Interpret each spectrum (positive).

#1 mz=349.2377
349.2375 (23, precursor), 331.2272 (25, C21H31O3+ loss of H2O), 331.1909 (16), 237.1489 (14, C14H21O3+), 223.1333 (12, C13H19O3+), 205.1956 (13, C15H25+), 149.1328 (18, C11H17+), 139.0392 (23, C7H7O3+), 135.1170 (16, C10H15+), 127.0391 (100, C6H7O3+), 123.1170 (31, C9H15+), 121.1014 (17, C9H13+), 111.0078 (14, C5H3O3+), 109.1014 (48, C8H13+)
What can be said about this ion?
Ion formula C21H33O4+; adduct and structure open. Retention 276 s.

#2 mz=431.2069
151.0757 (7, C9H11O2+), 135.0807 (41, C9H11O+), 133.0650 (6, C9H9O+), 120.0891 (6), 119.0858 (100, C9H11+), 107.0857 (16, C8H11+)
Annotation?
Ion formula probably C24H31O7+. Retention 291 s.

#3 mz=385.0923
219.0290 (15, C11H7O5+), 194.0529 (5), 193.0497 (100, C10H9O4+), 151.0391 (38, C8H7O3+)
Which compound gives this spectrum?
Ion formula C20H17O8+; adduct and structure open. Retention 205 s.

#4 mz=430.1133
414.0907 (12), 413.0873 (100, C21H17O9+ loss of NH3), 395.0767 (15, C21H15O8+ loss of H2O + NH3), 367.0817 (14, C20H15O7+ loss of CH5NO2), 295.0605 (7, C17H11O5+), 285.0758 (6, C16H13O5+)
Which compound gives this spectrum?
Ion formula C21H20NO9+; adduct and structure open. Retention 283 s.

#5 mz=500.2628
500.2624 (100, precursor), 403.2095 (14, C19H27N6O4+ loss of C5H7NO), 385.1989 (7), 368.1721 (5, C19H22N5O3+), 357.2038 (5, C18H25N6O2+), 302.1503 (8, C16H20N3O3+), 285.1235 (8, C16H17N2O3+), 245.1137 (3), 239.1142 (4, C10H15N4O3+), 199.1192 (52, C8H15N4O2+), 159.0920 (21, C10H11N2+), 157.0974 (8, C7H13N2O2+), 116.0708 (7, C5H10NO2+), 115.0868 (3, C5H11N2O+)
Best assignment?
C24H34N7O5+; most likely C24H33N7O5 as [M+H]+. No structure assigned. Retention 171 s.
Chance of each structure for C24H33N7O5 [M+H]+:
- CC(=O)NC(CCCNC(=N)N)C(=O)NC(Cc1c[nH]c2ccccc12)C(=O)N1CCCC1C(=O)O (in silico), p=16%
- none of these, p=84%

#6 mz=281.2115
281.2115 (39, precursor), 263.2010 (99, C17H27O2+ loss of H2O), 245.1903 (14, C17H25O+ loss of 2 H2O), 189.1124 (44), 175.0968 (33), 171.1018 (17, C9H15O3+), 157.0862 (19, C8H13O3+), 149.1328 (17, C11H17+), 135.1170 (25, C10H15+), 125.0963 (41, C8H13O+), 123.0807 (14, C8H11O+), 121.1014 (22, C9H13+), 109.1014 (100, C8H13+), 107.0857 (22, C8H11+)
What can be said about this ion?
Ion formula C17H29O3+; adduct and structure open. Retention 251 s.

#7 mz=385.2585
350.2408 (15), 349.2380 (92, C21H33O4+ loss of 2 H2O), 339.0769 (18), 331.2273 (69, C21H31O3+ loss of 3 H2O), 325.0244 (15), 275.1646 (24), 237.1489 (16, C14H21O3+), 223.1333 (17, C13H19O3+), 205.1954 (15, C15H25+), 149.1327 (13, C11H17+), 139.0392 (13, C7H7O3+), 127.0392 (100, C6H7O3+), 123.1170 (22, C9H15+), 109.1014 (22, C8H13+)
Annotation?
C21H37O6+; most likely C21H36O6 as [M+H]+. No structure assigned. Retention 281 s.

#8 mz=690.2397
430.1140 (25, C21H20NO9+), 414.0906 (12), 413.0874 (100, C21H17O9+), 412.1032 (5, C21H18NO8+), 396.0802 (6), 395.0769 (54, C21H15O8+), 384.1084 (12, C20H18NO7+), 367.0817 (15, C20H15O7+), 351.0876 (5, C20H15O6+), 295.0606 (18, C17H11O5+), 131.0705 (64, C6H11O3+), 113.0599 (99, C6H9O2+)
Identity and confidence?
C33H40NO15+; most likely C33H39NO15 as [M+H]+. No structure assigned. Retention 271 s.

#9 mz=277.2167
277.2166 (100, precursor), 259.2061 (10, C18H27O+ loss of H2O), 237.1466 (12), 221.1538 (16, C14H21O2+ loss of C4H8), 195.1382 (13, C12H19O2+ loss of C6H10), 181.1226 (9, C11H17O2+ loss of C7H12), 163.1483 (11, C12H19+), 149.1328 (36, C11H17+), 147.1170 (11, C11H15+), 135.1170 (43, C10H15+), 121.1014 (30, C9H13+), 115.0755 (9, C6H11O2+), 109.1014 (12, C8H13+), 107.0857 (17, C8H11+)
What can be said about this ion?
Ion formula C18H29O2+; adduct and structure open. Retention 245 s.

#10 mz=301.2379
265.2167 (91, C17H29O2+ loss of 2 H2O), 247.2062 (29, C17H27O+ loss of 3 H2O), 229.1955 (44, C17H25+ loss of H8O4), 223.2060 (91, C15H27O+ loss of C2H6O3), 205.1954 (100, C15H25+ loss of C2H8O4), 173.1328 (15), 149.1327 (39, C11H17+), 147.1170 (15, C11H15+), 137.1327 (17, C10H17+), 135.1170 (40, C10H15+), 133.1014 (17, C10H13+), 123.1170 (57, C9H15+), 121.1014 (34, C9H13+), 109.1014 (100, C8H13+)
Identity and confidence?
C17H33O4+; most likely C17H32O4 as [M+H]+. No structure assigned. Retention 257 s.

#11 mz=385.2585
350.2412 (11), 349.2378 (74, C21H33O4+ loss of 2 H2O), 331.2271 (42, C21H31O3+ loss of 3 H2O), 275.1644 (12), 249.1487 (8), 237.1489 (13, C14H21O3+), 223.1332 (13, C13H19O3+), 209.1175 (9, C12H17O3+), 205.1953 (14, C15H25+), 149.1327 (12, C11H17+), 139.0391 (10, C7H7O3+), 127.0391 (100, C6H7O3+), 123.1169 (18, C9H15+), 109.1013 (25, C8H13+)
Annotation?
C21H37O6+; most likely C21H36O6 as [M+H]+. No structure assigned. Likely class: Fatty Acyls. Retention 275 s.

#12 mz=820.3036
430.1140 (45, C21H20NO9+), 414.0906 (11), 413.0873 (100, C21H17O9+), 412.1032 (10, C21H18NO8+), 396.0806 (9), 395.0769 (75, C21H15O8+), 384.1082 (16, C20H18NO7+), 367.0818 (14, C20H15O7+), 351.0872 (6, C20H15O6+), 295.0606 (26, C17H11O5+), 225.1125 (8, C12H17O4+), 157.0862 (16, C8H13O3+), 131.0705 (78, C6H11O3+), 113.0599 (79, C6H9O2+)
Identity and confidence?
Ion formula C39H50NO18+; adduct and structure open. Retention 272 s.

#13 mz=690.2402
430.1143 (18, C21H20NO9+), 414.0909 (15), 413.0874 (100, C21H17O9+), 412.1042 (5, C21H18NO8+), 396.0801 (8), 395.0770 (51, C21H15O8+), 384.1084 (11, C20H18NO7+), 367.0817 (15, C20H15O7+), 351.0862 (5, C20H15O6+), 295.0607 (19, C17H11O5+), 131.0705 (30, C6H11O3+), 113.0599 (27, C6H9O2+)
What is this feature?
C33H40NO15+; most likely C33H39NO15 as [M+H]+. No structure assigned. Retention 283 s.

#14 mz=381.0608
364.0537 (14), 363.0504 (100, C20H11O7+ loss of H2O), 336.0589 (4), 335.0553 (41, C19H11O6+ loss of CH2O2)
Annotation?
Ion formula C20H13O8+; adduct and structure open. Retention 277 s.

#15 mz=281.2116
281.2115 (24, precursor), 263.2010 (100, C17H27O2+ loss of H2O), 245.1905 (21, C17H25O+ loss of 2 H2O), 165.1276 (17, C11H17O+), 161.1328 (16, C12H17+), 149.1328 (21, C11H17+), 147.1171 (22, C11H15+), 137.1328 (16, C10H17+), 135.1170 (33, C10H15+), 127.0756 (23, C7H11O2+), 123.1171 (23, C9H15+), 121.1014 (44, C9H13+), 109.1014 (39, C8H13+), 107.0857 (34, C8H11+)
What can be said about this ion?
Ion formula C17H29O3+; adduct and structure open. Retention 238 s.

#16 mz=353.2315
353.2306 (100, precursor), 336.2245 (5), 335.2208 (36, C20H31O4+ loss of H2O), 317.2113 (13, C20H29O3+ loss of 2 H2O), 261.1492 (4), 223.1332 (5, C13H19O3+), 209.1175 (5, C12H17O3+), 191.1797 (6, C14H23+), 139.0392 (6, C7H7O3+), 135.1171 (7, C10H15+), 127.0392 (33, C6H7O3+), 123.1170 (7, C9H15+), 121.1013 (4, C9H13+), 109.1014 (12, C8H13+)
Annotation?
Ion formula C20H33O5+; adduct and structure open. Retention 252 s.

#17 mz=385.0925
219.0292 (14, C11H7O5+), 194.0531 (5), 193.0498 (100, C10H9O4+), 151.0392 (38, C8H7O3+)
What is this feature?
Ion formula C20H17O8+; adduct and structure open. Retention 210 s.

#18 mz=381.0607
364.0537 (15), 363.0505 (100, C20H11O7+ loss of H2O), 336.0588 (5), 335.0555 (44, C19H11O6+ loss of CH2O2)
Which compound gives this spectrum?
C20H13O8+; most likely C20H12O8 as [M+H]+. No structure assigned. Retention 282 s.

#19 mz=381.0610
364.0536 (15), 363.0504 (100, C20H11O7+ loss of H2O), 336.0588 (5), 335.0555 (41, C19H11O6+ loss of CH2O2)
Which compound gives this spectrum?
Ion formula C20H13O8+; adduct and structure open. Retention 266 s.

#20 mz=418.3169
373.2592 (21, C20H37O6+ loss of C2H7N), 356.2518 (14), 355.2486 (100, C20H35O5+ loss of C2H9NO), 337.2379 (51, C20H33O4+ loss of C2H11NO2), 320.2308 (9), 319.2274 (74, C20H31O3+ loss of C2H13NO3), 307.2274 (14, C19H31O3+), 301.2166 (20, C20H29O2+), 221.1541 (22, C14H21O2+), 185.1176 (16, C10H17O3+), 183.1383 (26, C11H19O2+), 167.1070 (20, C10H15O2+), 155.1071 (10, C9H15O2+), 149.0963 (11, C10H13O+)
Best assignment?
C22H44NO6+; most likely C22H40O6 as [M+NH4]+. No structure assigned. Retention 244 s.

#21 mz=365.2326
365.2312 (11, precursor), 347.2222 (10, C21H31O4+ loss of H2O), 329.2118 (20, C21H29O3+ loss of 2 H2O), 239.1283 (11, C13H19O4+), 237.1125 (21, C13H17O4+), 223.0969 (100, C12H15O4+), 209.1176 (29, C12H17O3+), 195.1019 (69, C11H15O3+), 171.1019 (13, C9H15O3+), 153.0913 (10, C9H13O2+), 149.0965 (10, C10H13O+), 139.0392 (30, C7H7O3+), 135.1171 (10, C10H15+), 109.1014 (20, C8H13+)
Annotation?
C21H33O5+; most likely C21H32O5 as [M+H]+. No structure assigned. Retention 293 s.

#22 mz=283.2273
265.2167 (68, C17H29O2+ loss of H2O), 247.2059 (25, C17H27O+ loss of 2 H2O), 229.1956 (37, C17H25+ loss of 3 H2O), 223.2061 (68, C15H27O+ loss of C2H4O2), 205.1955 (84, C15H25+ loss of C2H6O3), 163.1484 (15, C12H19+), 149.1328 (55, C11H17+), 147.1171 (21, C11H15+), 135.1170 (55, C10H15+), 133.1014 (17, C10H13+), 123.1170 (58, C9H15+), 121.1014 (47, C9H13+), 109.1014 (100, C8H13+), 107.0857 (19, C8H11+)
Annotation?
Ion formula C17H31O3+; adduct and structure open. Retention 256 s.

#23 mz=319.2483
266.2203 (14), 265.2167 (100, C17H29O2+ loss of 3 H2O), 247.2062 (16, C17H27O+ loss of H8O4), 229.1956 (17, C17H25+ loss of H10O5), 223.2060 (15, C15H27O+ loss of C2H8O4), 209.1539 (14), 205.1956 (13, C15H25+), 173.1328 (13, C13H17+), 149.1329 (12, C11H17+), 147.1170 (12, C11H15+), 135.1171 (12, C10H15+), 123.1170 (19, C9H15+), 121.1014 (15, C9H13+), 109.1014 (43, C8H13+)
Identity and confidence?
C17H35O5+; most likely C17H34O5 as [M+H]+. No structure assigned. Retention 266 s.

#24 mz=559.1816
430.1220 (5), 429.1188 (27, C22H21O9+), 411.1080 (6, C22H19O8+), 397.0928 (5, C21H17O8+), 383.1132 (23, C21H19O7+), 379.0819 (18, C21H15O7+), 369.0974 (8, C20H17O7+), 351.0869 (4, C20H15O6+), 295.0606 (22, C17H11O5+), 274.0795 (9), 273.0762 (100, C15H13O5+), 255.0656 (13, C15H11O4+), 131.0705 (70, C6H11O3+), 113.0599 (40, C6H9O2+)
Annotation?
C28H31O12+; most likely C28H30O12 as [M+H]+. No structure assigned. Retention 292 s.

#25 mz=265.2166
265.2166 (100, precursor), 247.2061 (26, C17H27O+ loss of H2O), 229.1955 (37, C17H25+ loss of 2 H2O), 175.1485 (16, C13H19+ loss of C4H10O2), 173.1328 (19), 161.1328 (18, C12H17+), 149.1328 (22, C11H17+), 147.1171 (24, C11H15+), 135.1170 (33, C10H15+), 133.1014 (18, C10H13+), 123.1170 (43, C9H15+), 121.1014 (37, C9H13+), 109.1014 (85, C8H13+), 107.0857 (18, C8H11+)
What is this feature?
Ion formula C17H29O2+; adduct and structure open. Retention 255 s.

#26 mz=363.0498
363.0504 (94, precursor), 336.0585 (11), 335.0555 (100, C19H11O6+ loss of CO), 173.1175 (5), 109.1013 (4)
Annotation?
Ion formula C20H11O7+; adduct and structure open. This ion alone may not settle the call. Retention 281 s.

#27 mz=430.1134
414.0907 (12), 413.0874 (100, C21H17O9+ loss of NH3), 395.0769 (28, C21H15O8+ loss of H2O + NH3), 381.0614 (5, C20H13O8+ loss of CH7NO), 377.2328 (14), 367.0818 (22, C20H15O7+ loss of CH5NO2), 363.0505 (5, C20H11O7+ loss of CH9NO2), 359.2223 (5), 295.0607 (13, C17H11O5+), 285.0761 (7, C16H13O5+)
Which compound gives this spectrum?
Ion formula C21H20NO9+; adduct and structure open. Likely class: Tetracyclines. Retention 271 s.

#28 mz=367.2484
367.2462 (19, precursor), 349.2373 (23, C21H33O4+ loss of H2O), 331.2274 (20, C21H31O3+ loss of 2 H2O), 283.0605 (53), 237.1488 (13, C14H21O3+), 223.1332 (14, C13H19O3+), 209.1175 (14, C12H17O3+), 149.1327 (16, C11H17+), 139.0392 (21, C7H7O3+), 135.1170 (14, C10H15+), 127.0392 (100, C6H7O3+), 123.1170 (27, C9H15+), 111.0079 (12, C5H3O3+), 109.1014 (36, C8H13+)
Best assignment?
C21H35O5+; most likely C21H34O5 as [M+H]+. No structure assigned. Retention 272 s.

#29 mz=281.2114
281.2112 (48, precursor), 263.2010 (100, C17H27O2+ loss of H2O), 222.1937 (30), 221.1904 (67, C15H25O+ loss of C2H4O2), 204.1832 (24), 203.1799 (59, C15H23+ loss of C2H6O3), 189.1124 (70), 175.0968 (29), 147.1170 (27, C11H15+), 135.1170 (30, C10H15+), 125.0963 (62, C8H13O+), 121.1014 (37, C9H13+), 109.1014 (31, C8H13+), 107.0857 (24, C8H11+)
Which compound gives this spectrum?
Ion formula C17H29O3+; adduct and structure open. Retention 270 s.

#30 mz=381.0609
381.0611 (15, precursor), 364.0538 (13), 363.0505 (100, C20H11O7+ loss of H2O), 339.0503 (5, C18H11O7+ loss of C2H2O), 336.0589 (4), 335.0554 (43, C19H11O6+ loss of CH2O2), 297.0398 (20, C16H9O6+ loss of C4H4O2)
What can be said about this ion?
C20H13O8+; most likely C20H12O8 as [M+H]+. No structure assigned. Retention 287 s.

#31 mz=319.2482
265.2167 (100, C17H29O2+ loss of 3 H2O), 247.2061 (24, C17H27O+ loss of H8O4), 229.1955 (34, C17H25+ loss of H10O5), 223.2060 (24, C15H27O+ loss of C2H8O4), 209.1539 (19), 205.1954 (31, C15H25+), 191.1433 (12), 173.1328 (21, C13H17+), 149.1328 (20, C11H17+), 147.1170 (14, C11H15+), 135.1170 (25, C10H15+), 123.1170 (26, C9H15+), 121.1014 (19, C9H13+), 109.1014 (43, C8H13+)
What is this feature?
C17H35O5+; most likely C17H34O5 as [M+H]+. No structure assigned. Retention 260 s.

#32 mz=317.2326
281.2116 (23, C17H29O3+ loss of 2 H2O), 263.2010 (100, C17H27O2+ loss of 3 H2O), 245.1905 (18, C17H25O+ loss of H8O4), 183.1383 (37, C11H19O2+), 165.1278 (17, C11H17O+), 153.0913 (35, C9H13O2+), 149.1328 (18, C11H17+), 147.1171 (23, C11H15+), 139.1119 (38, C9H15O+), 135.1169 (26, C10H15+), 127.0756 (26, C7H11O2+), 121.1014 (41, C9H13+), 109.1014 (31, C8H13+), 107.0857 (23, C8H11+)
Identity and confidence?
C17H33O5+; most likely C17H32O5 as [M+H]+. No structure assigned. Retention 237 s.

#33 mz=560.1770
461.3268 (5), 443.3161 (4), 430.1140 (12, C21H20NO9+), 414.0906 (14), 413.0873 (100, C21H17O9+), 396.0804 (5), 395.0769 (38, C21H15O8+), 384.1084 (7, C20H18NO7+), 367.0820 (12, C20H15O7+), 295.0605 (14, C17H11O5+), 131.0705 (39, C6H11O3+), 113.0599 (30, C6H9O2+)
What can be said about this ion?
C27H30NO12+; most likely C27H29NO12 as [M+H]+. No structure assigned. Retention 271 s.

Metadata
Species: Streptomyces sp.
MS platform: Q Exactive
Material: culture extract
Medium: ISP-2 agar
Time: 14 days
Method: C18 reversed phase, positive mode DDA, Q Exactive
Extract: methanol
Title: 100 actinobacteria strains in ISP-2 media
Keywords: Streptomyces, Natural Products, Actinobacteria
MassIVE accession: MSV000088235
